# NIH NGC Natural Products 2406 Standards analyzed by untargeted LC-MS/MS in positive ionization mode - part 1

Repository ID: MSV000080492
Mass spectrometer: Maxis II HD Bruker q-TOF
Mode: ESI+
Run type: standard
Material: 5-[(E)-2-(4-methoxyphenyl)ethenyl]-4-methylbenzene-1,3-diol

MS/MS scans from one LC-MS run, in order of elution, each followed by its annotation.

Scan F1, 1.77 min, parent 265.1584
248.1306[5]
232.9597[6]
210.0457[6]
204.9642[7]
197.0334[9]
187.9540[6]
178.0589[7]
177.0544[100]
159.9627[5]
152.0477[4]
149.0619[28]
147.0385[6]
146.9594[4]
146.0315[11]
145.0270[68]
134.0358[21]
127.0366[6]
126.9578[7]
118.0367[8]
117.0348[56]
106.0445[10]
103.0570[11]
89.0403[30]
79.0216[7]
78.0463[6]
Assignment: Feruloylputrescine, COc1cc(C=CC(=O)NCCCCN)ccc1O; C14H20N2O3, [M+H]+. No standard was run. Confidence 0.93.
Possible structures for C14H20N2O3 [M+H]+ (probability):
0.93 Feruloylputrescine, COc1cc(C=CC(=O)NCCCCN)ccc1O
0.07 not listed

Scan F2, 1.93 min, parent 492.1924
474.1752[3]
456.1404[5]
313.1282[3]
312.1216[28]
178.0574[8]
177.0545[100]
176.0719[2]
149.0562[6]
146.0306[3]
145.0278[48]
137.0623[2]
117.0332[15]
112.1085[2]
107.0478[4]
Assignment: Likely formula C24H29NO10 ([M+H]+, ion C24H30NO10+). Confidence 0.95.

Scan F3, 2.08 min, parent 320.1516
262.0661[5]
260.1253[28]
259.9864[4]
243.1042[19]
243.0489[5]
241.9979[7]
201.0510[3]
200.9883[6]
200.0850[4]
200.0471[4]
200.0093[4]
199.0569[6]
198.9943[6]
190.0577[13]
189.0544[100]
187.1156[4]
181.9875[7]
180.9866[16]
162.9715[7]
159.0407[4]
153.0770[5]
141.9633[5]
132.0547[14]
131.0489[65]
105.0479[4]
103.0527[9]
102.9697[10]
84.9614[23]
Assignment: Main product ions: 189.0544 C11H9O3+, 131.0489 C9H7O+. The ion is C17H22NO5+. Confidence 1.00.

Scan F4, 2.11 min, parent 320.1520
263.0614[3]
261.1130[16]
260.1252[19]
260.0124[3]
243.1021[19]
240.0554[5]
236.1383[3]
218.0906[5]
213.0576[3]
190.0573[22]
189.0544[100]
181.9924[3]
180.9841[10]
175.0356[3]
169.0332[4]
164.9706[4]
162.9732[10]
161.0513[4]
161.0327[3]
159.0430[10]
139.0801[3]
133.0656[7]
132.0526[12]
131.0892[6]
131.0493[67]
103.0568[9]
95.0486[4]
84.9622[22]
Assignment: Fragment formulas: 260.1252 C15H18NO3+, 243.1021 C15H15O3+, 189.0544 C11H9O3+, 131.0493 C9H7O+. The ion is C17H22NO5+. Class: Coumarins and derivatives. Confidence 1.00.

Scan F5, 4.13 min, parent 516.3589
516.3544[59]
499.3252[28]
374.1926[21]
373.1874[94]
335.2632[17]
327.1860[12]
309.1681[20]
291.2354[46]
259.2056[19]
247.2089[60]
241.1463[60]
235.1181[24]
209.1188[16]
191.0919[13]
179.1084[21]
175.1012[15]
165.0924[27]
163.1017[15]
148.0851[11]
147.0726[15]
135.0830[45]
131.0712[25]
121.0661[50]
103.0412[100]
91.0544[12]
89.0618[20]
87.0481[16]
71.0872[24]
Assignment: The ion is C27H50NO8+. Confidence 0.98.
